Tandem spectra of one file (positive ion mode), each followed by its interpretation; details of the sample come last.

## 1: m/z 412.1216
70.0653|479 C4H8N+, 82.9118|44, 100.0874|43, 109.0447|245 C7H6F+, 123.0602|83 C8H8F+, 126.0146|45, 163.0921|51 C11H12F+, 192.1181|284 C12H15FN+, 254.1215|51, 332.1657|729 C19H23FNO3+ (SO3 lost), 333.1693|72, 412.1231|999 C19H23FNO6S+ precursor
Likely formula C19H22FNO6S ([M+H]+, ion C19H23FNO6S+). Likely class: Carboxylic acids and derivatives. (p = 0.95). Eluted at 6.7 min.
Chance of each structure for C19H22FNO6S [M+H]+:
  COc1cc(OCC2CNCCC2c2ccc(F)cc2)ccc1OS(=O)(=O)O (0.20)
  COc1ccc(OCC2CNCCC2c2ccc(F)cc2)cc1OS(=O)(=O)O (in silico) (0.04)
  COc1cc(OS(=O)(=O)O)ccc1OCC1CNCCC1c1ccc(F)cc1 (in silico) (0.03)
  not listed (0.73)

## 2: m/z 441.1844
70.0289|67 C3H4NO+, 70.0652|157 C4H8N+, 71.0605|105 C3H7N2+, 111.0552|60, 113.0709|999 C5H9N2O+ (*CCN1CCNC1=O), 441.1849|675 C24H27ClFN4O+ precursor
Sertindole, C24H26ClFN4O, [M+H]+, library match (level 2). SMILES O=C1NCCN1CCN1CCC(c2cn(-c3ccc(F)cc3)c3ccc(Cl)cc23)CC1 Stereochemistry is not determined. Eluted at 9.9 min.

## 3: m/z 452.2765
55.0546|269 C4H7+, 62.0602|873 C2H8NO+, 67.0542|82 C5H7+, 69.0700|91 C5H9+, 79.0543|53 C6H7+, 81.0701|73 C6H9+, 83.0857|60 C6H11+, 91.9239|56, 97.1015|56 C7H13+, 98.9839|92 H4O4P+, 142.0475|40, 155.0105|77 C3H8O5P+, 280.2641|63 C18H34NO+, 311.2575|958 C19H35O3+, 312.2616|149, 404.0446|47, 405.9624|45, 418.7851|47, 434.2675|417 C21H41NO6P+ (H2O lost), 435.2668|72, 452.2768|999 C21H43NO7P+ precursor
Fragments are those of a lysophosphatidylethanolamine. Mass fits LPE 16:1, C21H42NO7P, as [M+H]+. Eluted at 11.7 min.

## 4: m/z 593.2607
308.1255|999 C17H19NNaO3+, 309.1288|136, 326.1361|50 C17H21NNaO4+, 593.2624|101 C34H38N2NaO6+ precursor
Composition C34H38N2NaO6+; not identified further. (p = 0.96). Eluted at 11.0 min.

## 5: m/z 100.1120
55.0545|999 C4H7+ (C2H7N lost), 56.9649|114, 57.9352|79, 83.0855|858 C6H11+ (NH3 lost), 100.1120|147 C6H14N+ precursor
Composition C6H14N+; not identified further. (p = 1.00). Eluted at 2.8 min.

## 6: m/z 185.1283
53.0026|46 C3HO+, 55.0546|108 C4H7+, 55.9348|46, 56.9652|73, 57.0703|93 C4H9+, 69.0336|46 C4H5O+, 69.0700|85 C5H9+, 70.0652|171 C4H8N+, 98.0601|660 C5H8NO+ (C4H9NO lost), 100.0757|120 C5H10NO+ (C4H7NO lost), 125.1074|285 C7H13N2+ (C2H4O2 lost), 126.0914|999 C7H12NO+ (C2H5NO lost), 127.0951|41, 143.1179|117 C7H15N2O+ (C2H2O lost), 185.1288|285 C9H17N2O2+ precursor
Composition C9H17N2O2+; not identified further. Likely class: Pyrrolidines. (p = 1.00). Eluted at 4.1 min.

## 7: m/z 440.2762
56.0498|69 C3H6N+, 57.0702|51 C4H9+, 58.0655|55 C3H8N+, 60.0810|190 C3H10N+, 71.0730|355, 86.0964|347 C5H12N+, 98.9843|308 H4O4P+, 104.1070|999 C5H14NO+, 124.9999|48 C2H6O4P+, 148.0793|44, 172.9514|41, 184.0732|855 C5H15NO4P+, 327.6897|46, 352.2243|46 C16H35NO5P+ (C4H8O2 lost), 440.2769|777 C20H43NO7P+ precursor
lysophosphatidylcholine; LPC 12:0; C20H42NO7P; [M+H]+. Branching and the place of the chain on the backbone are not determined. Eluted at 10.4 min.

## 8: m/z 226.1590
55.0546|378 C4H7+, 56.9650|118, 66.0690|49, 83.0854|61 C6H11+, 90.9766|492, 124.0795|56, 144.0808|999 C10H10N+ (C6H10 lost), 226.1594|881 C16H20N+ precursor
Composition C16H20N+; not identified further. (p = 0.99). Eluted at 7.4 min.

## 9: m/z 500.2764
53.0390|65 C4H5+, 54.0243|33, 55.0545|64 C4H7+, 56.9650|226, 62.0603|607 C2H8NO+, 67.0545|256 C5H7+, 79.0543|170 C6H7+, 80.9761|33, 81.0699|60 C6H9+, 91.0541|240 C7H7+, 93.0698|145 C7H9+, 95.0490|57 C6H7O+, 95.0857|50 C7H11+, 98.9839|131 H4O4P+, 105.0699|47 C8H9+, 119.0856|31 C9H11+, 125.1068|36, 129.0544|46 C6H9O3+, 131.0857|80 C10H11+, 133.1008|48 C10H13+, 159.1174|39 C12H15+, 177.8627|34, 262.2548|45, 276.8470|40, 359.2560|294, 360.2616|51, 482.2683|268 C25H41NO6P+ (H2O lost), 500.2773|999 C25H43NO7P+ precursor
Lipid: LPE 20:5 (C25H42NO7P, [M+H]+). Eluted at 11.4 min.

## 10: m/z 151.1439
58.0654|382 C3H8N+ (C3H11NO2 lost), 59.0732|347, 76.0757|999 C3H10NO+ (C3H9NO lost)
Composition C6H19N2O2+; not identified further. Likely class: Organonitrogen compounds. (p = 1.00). Eluted at 1.3 min.

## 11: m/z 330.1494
53.0025|43, 56.0498|39 C3H6N+, 70.0652|684 C4H8N+, 83.0291|40, 95.0495|31, 109.0448|128 C7H6F+, 115.0539|51 C9H7+, 123.0598|37 C8H8F+, 192.1182|187 C12H15FN+, 326.2125|27, 330.1499|999 C19H21FNO3+ precursor
Formula C19H20FNO3, ion [M+H]+. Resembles Paroxetine (Fc1ccc(C2CCNCC2COc2ccc3c(c2)OCO3)cc1) but not peak for peak; possibly an isomer. Eluted at 8.7 min.

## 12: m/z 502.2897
55.0546|49 C4H7+, 56.9652|38, 57.0338|27 C3H5O+, 67.0543|39 C5H7+, 91.9248|24, 120.9662|188, 176.9921|42 C3H7NaO5P+, 195.0029|46 C3H9NaO6P+, 220.0964|26 C12H14NO3+, 258.7830|29, 264.2700|49, 339.2892|164 C21H39O3+, 441.2384|183 C21H39NaO6P+ (C2H7NO lost), 459.2487|568 C21H41NaO7P+ (C2H5N lost), 460.2535|147, 460.3185|25, 502.2904|999 C23H46NNaO7P+ precursor
Likely formula C23H46NO7P ([M+Na]+, ion C23H46NNaO7P+). Likely class: Glycerophospholipids. (p = 0.96). Eluted at 13.1 min.

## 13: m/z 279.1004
54.9219|59, 56.0498|767 C3H6N+, 56.9651|499, 61.0109|273 C2H5S+, 84.0443|694 C4H6NO+, 104.0526|560 C4H10NS+, 133.0318|434 C5H9O2S+, 149.0229|133 C8H5O3+, 150.0581|999 C5H12NO2S+, 221.8988|64, 231.9955|136, 250.0054|293, 270.2616|76, 279.1003|357 C10H19N2O5S+ precursor
C10H18N2O5S, [M+H]+: gamma-Glutamylmethionine or an isomer (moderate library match). C(CSC)C(NC(=O)CCC(N)C(=O)O)C(=O)O. Compound class: Organic acids and derivatives > Carboxylic acids and derivatives. Eluted at 2.8 min.

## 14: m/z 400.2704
55.0545|45 C4H7+, 56.0498|201 C3H6N+, 56.9651|535, 57.0702|207 C4H9+, 58.0654|53 C3H8N+, 60.0810|197 C3H10N+, 67.0543|41 C5H7+, 71.0729|250, 71.0855|147 C5H11+, 82.0652|54 C5H8N+, 85.0283|863 C4H5O2+, 85.1013|53 C6H13+, 86.0964|504 C5H12N+, 95.0856|49 C7H11+, 98.9841|306, 124.9995|184, 163.0155|41, 184.0733|999 C9H12O4+•, 264.2681|358 C18H34N+, 265.2718|54, 321.2111|105, 339.2202|290, 340.2233|49
[M+H]+ of CAR 14:2;O2, C21H37NO6 (rule-based lipid annotation). Only the carbons, unsaturation and extra oxygens of the chain are known. Eluted at 11.8 min.

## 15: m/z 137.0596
50.0155|61, 53.0024|42 C3HO+ (C5H8O lost), 65.0387|428 C5H5+ (C3H4O2 lost), 91.0541|999 C7H7+ (CH2O2 lost), 92.0575|167, 107.0490|149 C7H7O+ (CH2O lost), 110.0599|40, 119.0494|314 C8H7O+ (H2O lost), 120.0527|42
Likely formula C8H8O2 ([M+H]+, ion C8H9O2+). (p = 0.80). Eluted at 1.9 min.
Chance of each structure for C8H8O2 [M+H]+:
  3,4-Dihydroxystyrene, C=Cc1ccc(O)c(O)c1 (0.16)
  2-hydroxy-3-methylcyclohepta-2,4,6-trien-1-one, Cc1ccccc(=O)c1O (0.04)
  2'-Hydroxyacetophenone, CC(=O)c1ccccc1O (0.03)
  Phenylacetic acid, O=C(O)Cc1ccccc1 (0.03)
  not listed (0.74)

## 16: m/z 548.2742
60.9190|33, 62.0528|27, 67.0545|57 C5H7+, 79.0542|49 C6H7+, 91.0541|34 C7H7+, 95.0490|36 C6H7O+, 117.0691|29 C9H9+, 120.9662|63, 184.0730|33, 195.0027|54 C3H9NaO6P+, 258.0197|31, 262.7544|31, 369.8015|35, 407.2579|42, 425.2679|47, 427.6932|33, 487.2190|55, 505.2323|654 C25H39NaO7P+ (C2H5N lost), 506.2339|65, 548.2756|999 C27H44NNaO7P+ precursor
Composition C27H44NNaO7P+; not identified further. Likely class: Glycerophospholipids. (p = 0.94). Eluted at 12.0 min.

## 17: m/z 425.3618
55.0546|481 C4H7+, 57.0701|271 C4H9+, 65.0388|54 C5H5+, 67.0544|332 C5H7+, 69.0700|235 C5H9+, 71.0856|65 C5H11+, 79.0542|337 C6H7+, 81.0700|223 C6H9+, 83.0854|205 C6H11+, 91.0543|203 C7H7+, 93.0700|68 C7H9+, 95.0492|169 C6H7O+, 95.0855|185 C7H11+, 97.1013|71 C7H13+, 98.9838|54, 105.0699|54 C8H9+, 109.1012|188 C8H13+, 119.0859|60 C9H11+, 123.1169|48 C9H15+, 139.1119|97 C9H15O+, 149.1328|55 C11H17+, 151.1478|47 C11H19+, 184.0735|139, 386.7555|45, 389.3415|999 C26H45O2+ (2 H2O lost), 390.3450|280, 407.3517|617 C26H47O3+ (H2O lost), 408.3525|94
Likely formula C26H48O4 ([M+H]+, ion C26H49O4+). (p = 0.81). Eluted at 14.5 min.

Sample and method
Sample origin: Homo sapiens
MS platform: Q Exactive
Study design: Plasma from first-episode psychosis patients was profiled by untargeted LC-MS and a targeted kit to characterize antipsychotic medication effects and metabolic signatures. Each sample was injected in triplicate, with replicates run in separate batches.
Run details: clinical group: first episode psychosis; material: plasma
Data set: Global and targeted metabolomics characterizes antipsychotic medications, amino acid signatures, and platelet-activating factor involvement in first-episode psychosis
